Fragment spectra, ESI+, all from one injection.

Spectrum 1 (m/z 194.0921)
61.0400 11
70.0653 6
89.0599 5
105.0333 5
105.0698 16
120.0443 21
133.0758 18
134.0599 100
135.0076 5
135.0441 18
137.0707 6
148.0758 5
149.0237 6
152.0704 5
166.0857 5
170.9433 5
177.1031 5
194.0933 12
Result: Ion formula C9H12N3O2+; adduct and structure open. Confidence 0.94. RT 66 s.
Peak formulas, by exact mass: 194.0933 = C9H12N3O2+ (precursor) | 152.0704 = C8H10NO2+ | 137.0707 = C7H9N2O+ | 135.0441 = C8H7O2+ | 134.0599 = C8H8NO+ | 133.0758 = C8H9N2+ | 120.0443 = C7H6NO+ | 105.0698 = C8H9+ | 105.0333 = C7H5O+ | 70.0653 = C4H8N+

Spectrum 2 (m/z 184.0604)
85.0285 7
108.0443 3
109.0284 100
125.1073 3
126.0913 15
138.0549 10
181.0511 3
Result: Likely formula C8H9NO4 ([M+H]+, ion C8H10NO4+). Likely class: Carboxylic acids and derivatives. Confidence 0.99. RT 71 s.
Peak formulas, by exact mass: 138.0549 = C7H8NO2+ | 109.0284 = C6H5O2+ | 85.0285 = C4H5O2+

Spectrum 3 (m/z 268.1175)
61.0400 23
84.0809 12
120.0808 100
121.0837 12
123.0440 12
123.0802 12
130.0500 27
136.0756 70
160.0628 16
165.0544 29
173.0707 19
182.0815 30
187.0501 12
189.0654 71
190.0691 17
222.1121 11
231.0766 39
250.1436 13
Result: Likely formula C13H17NO5 ([M+H]+, ion C13H18NO5+). Likely class: Carboxylic acids and derivatives. Confidence 0.94. RT 73 s.
Peak formulas, by exact mass: 222.1121 = C12H16NO3+ | 182.0815 = C9H12NO3+ | 165.0544 = C9H9O3+ | 136.0756 = C8H10NO+ | 130.0500 = C5H8NO3+ | 123.0802 = C8H11O+ | 123.0440 = C7H7O2+ | 120.0808 = C8H10N+ | 84.0809 = C5H10N+

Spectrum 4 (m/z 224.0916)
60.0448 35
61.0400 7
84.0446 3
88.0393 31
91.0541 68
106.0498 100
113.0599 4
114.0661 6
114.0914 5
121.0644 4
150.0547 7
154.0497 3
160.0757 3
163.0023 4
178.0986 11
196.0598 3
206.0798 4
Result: Ion formula C11H14NO4+; adduct and structure open. Confidence 1.00. RT 87 s.
Peak formulas, by exact mass: 150.0547 = C8H8NO2+ | 121.0644 = C8H9O+ | 106.0498 = C3H8NO3+ | 91.0541 = C7H7+ | 88.0393 = C3H6NO2+ | 60.0448 = C2H6NO+

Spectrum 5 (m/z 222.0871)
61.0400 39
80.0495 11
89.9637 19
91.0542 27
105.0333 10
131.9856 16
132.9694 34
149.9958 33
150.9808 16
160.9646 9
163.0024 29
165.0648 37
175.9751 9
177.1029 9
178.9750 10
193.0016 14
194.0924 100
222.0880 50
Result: Ion formula C10H12N3O3+; adduct and structure open. This ion alone may not settle the call. Confidence 0.95. RT 94 s.
Peak formulas, by exact mass: 222.0880 = C10H12N3O3+ (precursor) | 194.0924 = C9H12N3O2+ | 165.0648 = C8H9N2O2+ | 105.0333 = C7H5O+ | 91.0542 = C7H7+ | 80.0495 = C5H6N+

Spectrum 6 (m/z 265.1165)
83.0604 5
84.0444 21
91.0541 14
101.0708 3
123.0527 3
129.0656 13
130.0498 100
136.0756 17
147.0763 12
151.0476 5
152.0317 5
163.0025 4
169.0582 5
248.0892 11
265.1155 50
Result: Ion formula C13H17N2O4+; adduct and structure open. Likely class: Carboxylic acids and derivatives. Confidence 1.00. RT 108 s.
Peak formulas, by exact mass: 265.1155 = C13H17N2O4+ (precursor) | 147.0763 = C5H11N2O3+ | 136.0756 = C8H10NO+ | 130.0498 = C5H8NO3+ | 129.0656 = C5H9N2O2+ | 91.0541 = C7H7+ | 84.0444 = C4H6NO+ | 83.0604 = C4H7N2+

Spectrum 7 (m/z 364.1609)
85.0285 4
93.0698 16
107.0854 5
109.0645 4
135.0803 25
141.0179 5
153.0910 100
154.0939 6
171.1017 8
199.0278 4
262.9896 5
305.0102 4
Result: Likely formula C15H22O9 ([M+NH4]+, ion C15H26NO9+). Confidence 0.97. RT 108 s.
Peak formulas, by exact mass: 171.1017 = C9H15O3+ | 153.0910 = C9H13O2+ | 141.0179 = C6H5O4+ | 135.0803 = C9H11O+ | 107.0854 = C8H11+ | 93.0698 = C7H9+

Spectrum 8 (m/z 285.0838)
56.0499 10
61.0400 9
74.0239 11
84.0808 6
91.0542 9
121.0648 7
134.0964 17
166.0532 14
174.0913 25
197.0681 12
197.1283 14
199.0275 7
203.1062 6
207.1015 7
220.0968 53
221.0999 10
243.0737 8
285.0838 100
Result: Likely formula C13H14N2O4 ([M+Na]+, ion C13H14N2NaO4+). Likely class: Indoles and derivatives. This ion alone may not settle the call. Confidence 0.92. RT 114 s.
Peak formulas, by exact mass: 285.0838 = C13H14N2NaO4+ (precursor) | 243.0737 = C11H12N2NaO3+ | 220.0968 = C12H14NO3+ | 197.0681 = C10H10N2NaO+ | 174.0913 = C11H12NO+ | 166.0532 = C11H6N2+• | 134.0964 = C9H12N+ | 121.0648 = C8H9O+ | 91.0542 = C7H7+ | 84.0808 = C5H10N+ | 74.0239 = C2H4NO2+ | 56.0499 = C3H6N+

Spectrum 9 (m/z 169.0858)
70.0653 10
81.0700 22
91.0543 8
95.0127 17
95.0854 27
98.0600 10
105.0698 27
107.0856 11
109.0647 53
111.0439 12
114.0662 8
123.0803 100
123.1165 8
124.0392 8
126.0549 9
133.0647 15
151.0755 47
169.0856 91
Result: C9H13O3+ fits the precursor and fragments; [M+H]+ of C9H12O3. Structure not assigned. RT 114 s.
Peak formulas, by exact mass: 169.0856 = C9H13O3+ (precursor) | 151.0755 = C9H11O2+ | 133.0647 = C9H9O+ | 123.0803 = C8H11O+ | 111.0439 = C6H7O2+ | 109.0647 = C7H9O+ | 107.0856 = C8H11+ | 105.0698 = C8H9+ | 95.0854 = C7H11+ | 95.0127 = C5H3O2+ | 91.0543 = C7H7+ | 81.0700 = C6H9+

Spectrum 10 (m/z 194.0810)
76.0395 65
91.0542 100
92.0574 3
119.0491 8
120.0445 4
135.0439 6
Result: C10H11NO3, seen as [M+H]+; assigned to Phenylacetylglycine, O=C(O)CNC(=O)Cc1ccccc1. Likely class: Carboxylic acids and derivatives. Confidence 0.92. RT 114 s.
Peak formulas, by exact mass: 135.0439 = C8H7O2+ | 119.0491 = C8H7O+ | 91.0542 = C7H7+ benzyl/tropylium | 76.0395 = C2H6NO2+
Structure candidates for C10H11NO3 [M+H]+, most likely first: Phenylacetylglycine, O=C(O)CNC(=O)Cc1ccccc1: 92% | other: 8%

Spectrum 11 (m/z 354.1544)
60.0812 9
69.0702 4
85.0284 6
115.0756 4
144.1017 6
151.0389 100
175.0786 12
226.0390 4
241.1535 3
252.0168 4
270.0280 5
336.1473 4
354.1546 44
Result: Ion formula C17H24NO7+; adduct and structure open. Confidence 0.98. RT 118 s.
Peak formulas, by exact mass: 354.1546 = C17H24NO7+ (precursor) | 151.0389 = C8H7O3+ | 144.1017 = C7H14NO2+ | 115.0756 = C6H11O2+ | 85.0284 = C4H5O2+ | 60.0812 = C3H10N+

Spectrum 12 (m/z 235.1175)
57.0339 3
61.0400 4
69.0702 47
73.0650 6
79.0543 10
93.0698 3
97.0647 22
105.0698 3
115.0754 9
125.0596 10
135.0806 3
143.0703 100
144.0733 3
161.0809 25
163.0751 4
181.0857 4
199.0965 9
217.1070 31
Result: Likely formula C10H18O6 ([M+H]+, ion C10H19O6+). Likely class: Hydroxy acids and derivatives. Confidence 0.98. RT 120 s.
Peak formulas, by exact mass: 217.1070 = C10H17O5+ | 199.0965 = C10H15O4+ | 161.0809 = C7H13O4+ | 143.0703 = C7H11O3+ | 125.0596 = C7H9O2+ | 115.0754 = C6H11O2+ | 97.0647 = C6H9O+ | 79.0543 = C6H7+ | 73.0650 = C4H9O+ | 69.0702 = C5H9+
Structure candidates for C10H18O6 [M+H]+, most likely first: 7-(2,3-dihydroxypropoxy)-7-oxoheptanoic acid, O=C(O)CCCCCC(=O)OCC(O)CO (in silico): 12% | O=C(O)CCCCCC(=O)OC(CO)CO (in silico): 5% | CC(CC(C)C(=O)OC(CO)CO)C(=O)O: 3% | other: 80%

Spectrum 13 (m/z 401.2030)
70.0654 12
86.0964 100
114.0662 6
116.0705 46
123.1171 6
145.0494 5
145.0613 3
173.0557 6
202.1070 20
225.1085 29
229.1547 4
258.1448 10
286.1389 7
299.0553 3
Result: Likely formula C17H28N4O7 ([M+H]+, ion C17H29N4O7+). Likely class: Carboxylic acids and derivatives. Confidence 0.99. RT 120 s.
Peak formulas, by exact mass: 286.1389 = C12H20N3O5+ | 258.1448 = C11H20N3O4+ | 229.1547 = C11H21N2O3+ | 225.1085 = C7H17N2O6+ | 202.1070 = C9H16NO4+ | 173.0557 = C6H9N2O4+ | 145.0494 = C6H9O4+ | 123.1171 = C9H15+ | 116.0705 = C5H10NO2+ | 114.0662 = C4H8N3O+ | 86.0964 = C5H12N+ | 70.0654 = C4H8N+

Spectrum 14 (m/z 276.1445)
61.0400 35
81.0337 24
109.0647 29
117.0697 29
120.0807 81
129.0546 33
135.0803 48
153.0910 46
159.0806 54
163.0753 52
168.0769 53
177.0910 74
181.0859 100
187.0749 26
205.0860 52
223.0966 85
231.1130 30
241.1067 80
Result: Ion formula C12H22NO6+; adduct and structure open. Confidence 0.99. RT 122 s.
Peak formulas, by exact mass: 241.1067 = C12H17O5+ | 223.0966 = C12H15O4+ | 205.0860 = C12H13O3+ | 187.0749 = C12H11O2+ | 181.0859 = C10H13O3+ | 177.0910 = C11H13O2+ | 163.0753 = C10H11O2+ | 159.0806 = C11H11O+ | 153.0910 = C9H13O2+ | 135.0803 = C9H11O+ | 129.0546 = C6H9O3+ | 117.0697 = C9H9+ | 109.0647 = C7H9O+ | 81.0337 = C5H5O+

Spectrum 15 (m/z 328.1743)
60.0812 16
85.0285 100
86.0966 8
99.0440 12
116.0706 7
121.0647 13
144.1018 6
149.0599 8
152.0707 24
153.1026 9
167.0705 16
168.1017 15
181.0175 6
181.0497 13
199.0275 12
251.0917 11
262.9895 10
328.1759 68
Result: Likely formula C16H25NO6 ([M+H]+, ion C16H26NO6+). Likely class: Fatty Acyls. Confidence 0.94. RT 126 s.
Peak formulas, by exact mass: 328.1759 = C16H26NO6+ (precursor) | 251.0917 = C13H15O5+ | 181.0497 = C9H9O4+ | 168.1017 = C9H14NO2+ | 167.0705 = C9H11O3+ | 152.0707 = C8H10NO2+ | 149.0599 = C9H9O2+ | 144.1018 = C7H14NO2+ | 121.0647 = C8H9O+ | 116.0706 = C5H10NO2+ | 99.0440 = C5H7O2+ | 86.0966 = C5H12N+ | 85.0285 = C4H5O2+ | 60.0812 = C3H10N+

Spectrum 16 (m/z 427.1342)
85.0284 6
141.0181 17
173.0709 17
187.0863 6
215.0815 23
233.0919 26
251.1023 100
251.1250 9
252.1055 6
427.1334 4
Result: Likely formula C18H22N2O10 ([M+H]+, ion C18H23N2O10+). Confidence 0.98. RT 130 s.
Peak formulas, by exact mass: 427.1334 = C18H23N2O10+ (precursor) | 251.1023 = C12H15N2O4+ | 233.0919 = C12H13N2O3+ | 215.0815 = C12H11N2O2+ | 187.0863 = C11H11N2O+ | 173.0709 = C10H9N2O+ | 141.0181 = C6H5O4+ | 85.0284 = C4H5O2+

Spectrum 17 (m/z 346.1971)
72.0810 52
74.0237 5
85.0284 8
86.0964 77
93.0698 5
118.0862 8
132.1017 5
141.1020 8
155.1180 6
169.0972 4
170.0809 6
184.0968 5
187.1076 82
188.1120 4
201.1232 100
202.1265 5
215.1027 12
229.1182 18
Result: Likely formula C15H27N3O6 ([M+H]+, ion C15H28N3O6+). Likely class: Polypeptides. Confidence 0.95. RT 135 s.
Peak formulas, by exact mass: 229.1182 = C10H17N2O4+ | 215.1027 = C9H15N2O4+ | 201.1232 = C9H17N2O3+ | 187.1076 = C8H15N2O3+ | 184.0968 = C9H14NO3+ | 170.0809 = C8H12NO3+ | 155.1180 = C8H15N2O+ | 141.1020 = C7H13N2O+ | 132.1017 = C6H14NO2+ | 118.0862 = C5H12NO2+ | 93.0698 = C7H9+ | 86.0964 = C5H12N+ | 85.0284 = C4H5O2+ | 74.0237 = C2H4NO2+ | 72.0810 = C4H10N+
Structure candidates for C15H27N3O6 [M+H]+, most likely first: Val-Asp-Ile, CCC(C)C(NC(=O)C(CC(=O)O)NC(=O)C(N)C(C)C)C(=O)O: 9% | Val-Asp-Leu, CC(C)CC(NC(=O)C(CC(=O)O)NC(=O)C(N)C(C)C)C(=O)O: 7% | other: 84%

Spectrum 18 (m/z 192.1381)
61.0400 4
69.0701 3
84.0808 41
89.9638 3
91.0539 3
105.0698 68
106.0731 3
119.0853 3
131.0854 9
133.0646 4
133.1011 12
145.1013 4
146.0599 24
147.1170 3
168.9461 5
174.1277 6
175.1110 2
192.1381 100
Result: Ion formula C12H18NO+; adduct and structure open. Confidence 0.99. RT 140 s.
Peak formulas, by exact mass: 192.1381 = C12H18NO+ (precursor) | 174.1277 = C12H16N+ | 147.1170 = C11H15+ | 145.1013 = C11H13+ | 133.1011 = C10H13+ | 133.0646 = C9H9O+ | 131.0854 = C10H11+ | 119.0853 = C9H11+ | 105.0698 = C8H9+ | 91.0539 = C7H7+ | 84.0808 = C5H10N+ | 69.0701 = C5H9+

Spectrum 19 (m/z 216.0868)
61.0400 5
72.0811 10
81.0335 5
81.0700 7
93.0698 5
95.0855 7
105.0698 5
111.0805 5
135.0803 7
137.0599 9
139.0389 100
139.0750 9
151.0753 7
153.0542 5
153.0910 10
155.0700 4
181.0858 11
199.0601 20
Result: Likely formula C9H10O5 ([M+NH4]+, ion C9H14NO5+). Confidence 0.92. RT 141 s.
Peak formulas, by exact mass: 199.0601 = C9H11O5+ | 155.0700 = C8H11O3+ | 153.0542 = C8H9O3+ | 139.0750 = C8H11O2+ | 139.0389 = C7H7O3+ | 137.0599 = C8H9O2+ | 111.0805 = C7H11O+ | 105.0698 = C8H9+ | 95.0855 = C7H11+ | 93.0698 = C7H9+ | 81.0700 = C6H9+ | 81.0335 = C5H5O+

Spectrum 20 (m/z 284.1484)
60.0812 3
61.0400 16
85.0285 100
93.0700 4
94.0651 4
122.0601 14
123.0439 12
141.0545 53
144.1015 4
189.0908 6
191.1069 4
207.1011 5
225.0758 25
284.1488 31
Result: Formula only (level 4): C14H21NO5, [M+H]+. RT 142 s.
Peak formulas, by exact mass: 284.1488 = C14H22NO5+ (precursor) | 225.0758 = C11H13O5+ | 207.1011 = C12H15O3+ | 189.0908 = C12H13O2+ | 141.0545 = C7H9O3+ | 123.0439 = C7H7O2+ | 122.0601 = C7H8NO+ | 94.0651 = C6H8N+ | 85.0285 = C4H5O2+

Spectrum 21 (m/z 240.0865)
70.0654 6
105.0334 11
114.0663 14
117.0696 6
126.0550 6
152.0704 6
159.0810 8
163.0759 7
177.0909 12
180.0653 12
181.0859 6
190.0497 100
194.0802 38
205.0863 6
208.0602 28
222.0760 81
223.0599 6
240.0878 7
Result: Likely formula C11H13NO5 ([M+H]+, ion C11H14NO5+). Confidence 0.97. RT 143 s.
Peak formulas, by exact mass: 240.0878 = C11H14NO5+ (precursor) | 223.0599 = C11H11O5+ | 222.0760 = C11H12NO4+ | 208.0602 = C10H10NO4+ | 194.0802 = C10H12NO3+ | 190.0497 = C10H8NO3+ | 181.0859 = C10H13O3+ | 180.0653 = C9H10NO3+ | 163.0759 = C10H11O2+ | 152.0704 = C8H10NO2+ | 126.0550 = C6H8NO2+ | 117.0696 = C9H9+ | 105.0334 = C7H5O+ | 70.0654 = C4H8N+

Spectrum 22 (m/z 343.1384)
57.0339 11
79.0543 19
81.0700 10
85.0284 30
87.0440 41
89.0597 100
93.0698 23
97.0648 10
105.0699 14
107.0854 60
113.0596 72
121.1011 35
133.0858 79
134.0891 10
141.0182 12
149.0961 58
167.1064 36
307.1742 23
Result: Ion formula C16H23O8+; adduct and structure open. Confidence 0.98. RT 147 s.
Peak formulas, by exact mass: 167.1064 = C10H15O2+ | 149.0961 = C10H13O+ | 141.0182 = C6H5O4+ | 133.0858 = C6H13O3+ | 121.1011 = C9H13+ | 113.0596 = C6H9O2+ | 107.0854 = C8H11+ | 105.0699 = C8H9+ | 97.0648 = C6H9O+ | 93.0698 = C7H9+ | 89.0597 = C4H9O2+ | 87.0440 = C4H7O2+ | 85.0284 = C4H5O2+ | 81.0700 = C6H9+ | 79.0543 = C6H7+ | 57.0339 = C3H5O+

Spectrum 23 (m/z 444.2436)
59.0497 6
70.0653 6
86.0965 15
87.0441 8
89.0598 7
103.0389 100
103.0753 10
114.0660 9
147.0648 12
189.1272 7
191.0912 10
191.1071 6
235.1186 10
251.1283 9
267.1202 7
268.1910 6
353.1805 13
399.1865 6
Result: Likely formula C18H34O11 ([M+NH4]+, ion C18H38NO11+). Likely class: Carboxylic acids and derivatives. Confidence 0.91. RT 151 s.
Peak formulas, by exact mass: 399.1865 = C16H31O11+ | 353.1805 = C15H29O9+ | 268.1910 = C15H26NO3+ | 235.1186 = C10H19O6+ | 191.1071 = C12H15O2+ | 191.0912 = C8H15O5+ | 189.1272 = C13H17O+ | 147.0648 = C6H11O4+ | 103.0753 = C5H11O2+ | 103.0389 = C4H7O3+ | 89.0598 = C4H9O2+ | 87.0441 = C4H7O2+ | 59.0497 = C3H7O+
Structure candidates for C18H34O11 [M+NH4]+, most likely first: CCOC(=O)COCCOCCOCCOCCOCCOCCOCC(=O)O (in silico): 12% | COC(=O)COCCOCCOCCOCCOCCOCCOCC(=O)OC: 5% | COC(=O)CCOCCOCCOCCOCCOCCOCCOCC(=O)O: 5% | other: 78%

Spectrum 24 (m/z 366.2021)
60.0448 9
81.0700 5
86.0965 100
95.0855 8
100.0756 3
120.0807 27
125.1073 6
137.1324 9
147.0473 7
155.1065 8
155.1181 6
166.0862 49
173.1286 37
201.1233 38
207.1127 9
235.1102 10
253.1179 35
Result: Likely formula C18H27N3O5 ([M+H]+, ion C18H28N3O5+). Likely class: Polypeptides. Confidence 0.96. RT 152 s.
Peak formulas, by exact mass: 253.1179 = C12H17N2O4+ | 235.1102 = C15H13N3+• | 207.1127 = C11H15N2O2+ | 201.1233 = C9H17N2O3+ | 173.1286 = C8H17N2O2+ | 166.0862 = C9H12NO2+ | 155.1181 = C8H15N2O+ | 155.1065 = C9H15O2+ | 137.1324 = C10H17+ | 125.1073 = C7H13N2+ | 120.0807 = C8H10N+ | 95.0855 = C7H11+ | 86.0965 = C5H12N+ | 81.0700 = C6H9+ | 60.0448 = C2H6NO+
Structure candidates for C18H27N3O5 [M+H]+, most likely first: Ile-Ser-Phe, CCC(C)C(N)C(=O)NC(CO)C(=O)NC(Cc1ccccc1)C(=O)O: 50% | Leu-Ser-Phe, CC(C)CC(N)C(=O)NC(CO)C(=O)NC(Cc1ccccc1)C(=O)O: 12% | other: 38%

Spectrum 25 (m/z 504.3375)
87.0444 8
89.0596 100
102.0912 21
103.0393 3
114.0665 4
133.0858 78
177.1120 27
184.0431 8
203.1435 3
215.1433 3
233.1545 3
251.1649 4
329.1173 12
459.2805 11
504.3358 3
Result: Ion formula C22H50NO11+; adduct and structure open. Likely class: Organooxygen compounds. Confidence 0.97. RT 165 s.
Peak formulas, by exact mass: 504.3358 = C22H50NO11+ (precursor) | 459.2805 = C20H43O11+ | 177.1120 = C8H17O4+ | 133.0858 = C6H13O3+ | 89.0596 = C4H9O2+ | 87.0444 = C4H7O2+

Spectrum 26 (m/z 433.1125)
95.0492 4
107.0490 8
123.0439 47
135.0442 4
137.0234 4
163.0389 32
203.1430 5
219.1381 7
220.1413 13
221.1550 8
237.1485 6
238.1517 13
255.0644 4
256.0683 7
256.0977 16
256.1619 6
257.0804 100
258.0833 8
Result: Ion formula C21H21O10+; adduct and structure open. Confidence 0.99. RT 166 s.
Peak formulas, by exact mass: 257.0804 = C15H13O4+ | 255.0644 = C15H11O4+ | 163.0389 = C9H7O3+ | 135.0442 = C8H7O2+ | 123.0439 = C7H7O2+ | 107.0490 = C7H7O+ | 95.0492 = C6H7O+

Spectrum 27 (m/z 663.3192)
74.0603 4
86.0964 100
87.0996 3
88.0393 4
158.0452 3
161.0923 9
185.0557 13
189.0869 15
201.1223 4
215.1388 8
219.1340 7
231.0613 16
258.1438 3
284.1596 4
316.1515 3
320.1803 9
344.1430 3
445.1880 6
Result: Likely formula C27H46N6O13 ([M+H]+, ion C27H47N6O13+). Confidence 0.97. RT 169 s.
Peak formulas, by exact mass: 445.1880 = C13H29N6O11+ | 284.1596 = C13H22N3O4+ | 219.1340 = C9H19N2O4+ | 215.1388 = C10H19N2O3+ | 189.0869 = C7H13N2O4+ | 185.0557 = C7H9N2O4+ | 161.0923 = C6H13N2O3+ | 86.0964 = C5H12N+

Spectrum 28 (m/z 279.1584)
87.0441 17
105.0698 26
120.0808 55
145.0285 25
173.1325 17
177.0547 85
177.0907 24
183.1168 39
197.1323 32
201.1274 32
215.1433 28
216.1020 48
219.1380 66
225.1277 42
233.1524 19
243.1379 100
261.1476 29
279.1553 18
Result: C16H23O4+ fits the precursor and fragments; [M+H]+ of C16H22O4. Structure not assigned. RT 171 s.
Peak formulas, by exact mass: 261.1476 = C16H21O3+ | 243.1379 = C16H19O2+ | 233.1524 = C15H21O2+ | 225.1277 = C16H17O+ | 219.1380 = C14H19O2+ | 215.1433 = C15H19O+ | 201.1274 = C14H17O+ | 197.1323 = C15H17+ | 183.1168 = C14H15+ | 177.0907 = C11H13O2+ | 177.0547 = C10H9O3+ | 173.1325 = C13H17+ | 145.0285 = C9H5O2+ | 105.0698 = C8H9+ | 87.0441 = C4H7O2+

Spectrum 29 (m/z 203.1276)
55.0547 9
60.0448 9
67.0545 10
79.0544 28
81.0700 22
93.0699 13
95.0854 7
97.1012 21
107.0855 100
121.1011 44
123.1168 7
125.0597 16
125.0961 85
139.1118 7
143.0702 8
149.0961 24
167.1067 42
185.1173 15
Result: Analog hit: 2-[(2R,5S)-5-[(2S)-2-hydroxybutyl]oxolan-2-yl]propanoic acid | CCC(O)CC1CCC(C(C)C(=O)O)O1 | [M+H]+ | delta -14.0157 | -CH2. So [M+H]+ of C10H18O4. Suggests one CH2 fewer (demethylated form or lower homolog). The link is tentative. RT 173 s.
Peak formulas, by exact mass: 167.1067 = C10H15O2+ | 149.0961 = C10H13O+ | 143.0702 = C7H11O3+ | 139.1118 = C9H15O+ | 125.0961 = C8H13O+ | 125.0597 = C7H9O2+ | 121.1011 = C9H13+ | 107.0855 = C8H11+ | 97.1012 = C7H13+ | 95.0854 = C7H11+ | 93.0699 = C7H9+ | 81.0700 = C6H9+ | 79.0544 = C6H7+ | 67.0545 = C5H7+ | 55.0547 = C4H7+

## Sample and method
Organism: Homo sapiens
Instrument: Q Exactive
Study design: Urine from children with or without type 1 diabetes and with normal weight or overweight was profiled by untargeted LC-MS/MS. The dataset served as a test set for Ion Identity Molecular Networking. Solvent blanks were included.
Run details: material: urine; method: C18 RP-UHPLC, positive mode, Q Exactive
Dataset: IIN - Seed Urine Data
MassIVE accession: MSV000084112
